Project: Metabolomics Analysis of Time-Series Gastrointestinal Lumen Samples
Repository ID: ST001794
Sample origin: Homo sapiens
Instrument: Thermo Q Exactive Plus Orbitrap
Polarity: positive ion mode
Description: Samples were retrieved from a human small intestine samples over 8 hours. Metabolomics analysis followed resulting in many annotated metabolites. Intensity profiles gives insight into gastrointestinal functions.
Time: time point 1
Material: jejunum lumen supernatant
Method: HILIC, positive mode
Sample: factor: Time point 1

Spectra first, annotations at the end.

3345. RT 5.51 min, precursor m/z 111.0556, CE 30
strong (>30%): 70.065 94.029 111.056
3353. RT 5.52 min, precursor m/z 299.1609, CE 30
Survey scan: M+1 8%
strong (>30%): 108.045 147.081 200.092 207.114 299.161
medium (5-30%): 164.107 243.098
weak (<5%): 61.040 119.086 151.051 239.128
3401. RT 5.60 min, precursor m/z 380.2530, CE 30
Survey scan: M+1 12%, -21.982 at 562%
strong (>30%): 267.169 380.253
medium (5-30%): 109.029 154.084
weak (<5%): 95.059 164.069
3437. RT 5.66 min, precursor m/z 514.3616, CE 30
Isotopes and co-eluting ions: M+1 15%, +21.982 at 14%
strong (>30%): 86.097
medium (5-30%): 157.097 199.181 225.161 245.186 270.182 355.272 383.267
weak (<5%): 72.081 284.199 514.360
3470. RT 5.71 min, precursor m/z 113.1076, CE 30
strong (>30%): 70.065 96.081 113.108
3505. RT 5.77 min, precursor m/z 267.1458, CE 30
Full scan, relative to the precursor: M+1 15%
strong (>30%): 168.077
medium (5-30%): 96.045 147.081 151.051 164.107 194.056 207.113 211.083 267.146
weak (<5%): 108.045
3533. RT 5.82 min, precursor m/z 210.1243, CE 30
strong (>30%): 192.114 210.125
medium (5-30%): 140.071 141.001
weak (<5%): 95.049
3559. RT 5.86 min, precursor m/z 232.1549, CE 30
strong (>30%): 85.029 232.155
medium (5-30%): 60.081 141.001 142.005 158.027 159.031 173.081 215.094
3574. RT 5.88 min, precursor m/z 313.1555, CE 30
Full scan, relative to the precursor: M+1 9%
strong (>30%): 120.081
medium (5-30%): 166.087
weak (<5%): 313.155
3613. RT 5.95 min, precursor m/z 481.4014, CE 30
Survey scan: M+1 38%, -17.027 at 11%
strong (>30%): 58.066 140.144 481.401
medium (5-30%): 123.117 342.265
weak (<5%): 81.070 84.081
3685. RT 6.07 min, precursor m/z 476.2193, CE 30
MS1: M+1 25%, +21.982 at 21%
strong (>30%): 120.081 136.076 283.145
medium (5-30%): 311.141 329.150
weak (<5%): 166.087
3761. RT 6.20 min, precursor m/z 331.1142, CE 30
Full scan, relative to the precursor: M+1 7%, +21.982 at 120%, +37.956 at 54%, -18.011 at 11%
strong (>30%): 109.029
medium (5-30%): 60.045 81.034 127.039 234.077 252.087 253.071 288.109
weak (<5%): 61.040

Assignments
3345 (111.0556): Composition C5H7N2O+; not identified further.
Fragment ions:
- 94.029: C5H4NO+
- 111.056: precursor
Ranked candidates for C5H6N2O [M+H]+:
- 2-amino-3-hydroxypyridine, Nc1ncccc1O: 0.14
- something else: 0.86
3353 (299.1609): Likely formula C14H22N2O5 ([M+H]+, ion C14H23N2O5+).
Fragment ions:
- 108.045: C6H6NO+
- 147.081: C10H11O+
- 164.107: C10H14NO+
- 200.092: C9H14NO4+
- 207.114: C11H15N2O2+
- 243.098: C10H15N2O5+
- 299.161: precursor
3401 (380.2530): Likely formula C18H35N3O4 ([M+Na]+, ion C18H35N3NaO4+).
Fragment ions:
- 109.029: C6H5O2+
- 154.084: C6H13NNaO2+
- 164.069: C7H11NNaO2+
- 267.169: C12H24N2NaO3+
- 380.253: precursor
Ranked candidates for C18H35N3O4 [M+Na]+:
- Leu-Ile-Ile, CCC(C)C(NC(=O)C(NC(=O)C(N)CC(C)C)C(C)CC)C(=O)O: 0.04
- Leu-Leu-Ile, CCC(C)C(NC(=O)C(CC(C)C)NC(=O)C(N)CC(C)C)C(=O)O: 0.04
- Leu-leu-leu, CC(C)CC(N)C(=O)NC(CC(C)C)C(=O)NC(CC(C)C)C(=O)O: 0.04
- Ile-Leu-Ile, CCC(C)C(N)C(=O)NC(CC(C)C)C(=O)NC(C(=O)O)C(C)CC: 0.03
- something else: 0.85
3437 (514.3616): Likely formula C25H47N5O6 ([M+H]+, ion C25H48N5O6+).
Fragment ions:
- 86.097: C5H12N+
- 157.097: C7H13N2O2+
- 199.181: C11H23N2O+
- 225.161: C12H21N2O2+
- 245.186: C12H25N2O3+
- 270.182: C13H24N3O3+
- 355.272: C18H35N4O3+
- 514.360: precursor
3470 (113.1076): Composition C6H13N2+; not identified further.
Fragment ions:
- 70.065: C4H8N+
- 96.081: C6H10N+
- 113.108: precursor
Ranked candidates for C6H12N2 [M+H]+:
- 2,4,5-trimethyl-2,3-dihydro-1H-imidazole, CC1=C(C)NC(C)N1: 0.06
- 5,6-dimethyl-1,2,3,6-tetrahydropyrazine, CC1=NCCNC1C: 0.06
- 1,2,3,6,7,8-hexahydro-1,4-diazocine, C1=NCCNCCC1: 0.06
- 1-[(2R)-pyrrolidin-2-yl]ethanimine, CC(=N)C1CCCN1: 0.03
- something else: 0.79
3505 (267.1458): Likely formula C12H18N4O3 ([M+H]+, ion C12H19N4O3+).
Fragment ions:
- 96.045: C5H6NO+
- 147.081: C10H11O+
- 151.051: C7H7N2O2+
- 164.107: C10H14NO+
- 168.077: C7H10N3O2+
- 194.056: C8H8N3O3+
- 207.113: C11H15N2O2+
- 211.083: C8H11N4O3+
- 267.146: precursor
3533 (210.1243): Composition C10H16N3O2+; not identified further.
Fragment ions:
- 140.071: C7H10NO2+
- 192.114: C10H14N3O+
- 210.125: precursor
3559 (232.1549): Composition C11H22NO4+; not identified further.
Fragment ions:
- 60.081: C3H10N+
- 85.029: C4H5O2+
- 173.081: C8H13O4+
- 232.155: precursor
3574 (313.1555): [M+H]+ of C18H20N2O3: Phe-Phe, NC(Cc1ccccc1)C(=O)NC(Cc1ccccc1)C(=O)O, or an isomer much like it.
Fragment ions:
- 120.081: C8H10N+
- 166.087: C9H12NO2+
- 313.155: precursor
Ranked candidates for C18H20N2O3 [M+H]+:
- Phe-Phe, NC(Cc1ccccc1)C(=O)NC(Cc1ccccc1)C(=O)O: 0.95
- something else: 0.05
3613 (481.4014): Bis(2,2,6,6-tetramethyl-4-piperidyl)sebacate, C28H52N2O4, [M+H]+, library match (level 2). SMILES CC1(C)CC(OC(=O)CCCCCCCCC(=O)OC2CC(C)(C)NC(C)(C)C2)CC(C)(C)N1 No standard was run, so an isomer is possible.
Fragment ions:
- 58.066: C3H8N+
- 81.070: C6H9+
- 84.081: C5H10N+ tetrahydropyridinium (piperidine type)
- 123.117: C9H15+
- 140.144: C9H18N+ from *C1CC(C)(C)NC(C)(C)C1
- 342.265: C19H36NO4+ from *OC(=O)CCCCCCCCC(=O)OC1CC(C)(C)NC(C)(C)C1
- 481.401: precursor
3685 (476.2193): Likely formula C27H29N3O5 ([M+H]+, ion C27H30N3O5+).
Fragment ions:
- 120.081: C8H10N+
- 136.076: C8H10NO+
- 283.145: C17H19N2O2+
- 329.150: C18H21N2O4+
Ranked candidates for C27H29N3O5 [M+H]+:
- Phe-Tyr-Phe, NC(Cc1ccccc1)C(=O)NC(Cc1ccc(O)cc1)C(=O)NC(Cc1ccccc1)C(=O)O: 0.49
- Tyr-Phe-Phe, NC(Cc1ccc(O)cc1)C(=O)NC(Cc1ccccc1)C(=O)NC(Cc1ccccc1)C(=O)O: 0.13
- Phe-Phe-Tyr, NC(Cc1ccccc1)C(=O)NC(Cc1ccccc1)C(=O)NC(Cc1ccc(O)cc1)C(=O)O: 0.11
- something else: 0.27
3761 (331.1142): Best formula C13H18N2O8 as [M+H]+; not identified further.
Fragment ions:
- 60.045: C2H6NO+
- 81.034: C5H5O+
- 109.029: C6H5O2+
- 127.039: C6H7O3+
- 234.077: C12H12NO4+
- 252.087: C12H14NO5+
- 253.071: C12H13O6+
- 288.109: C12H18NO7+
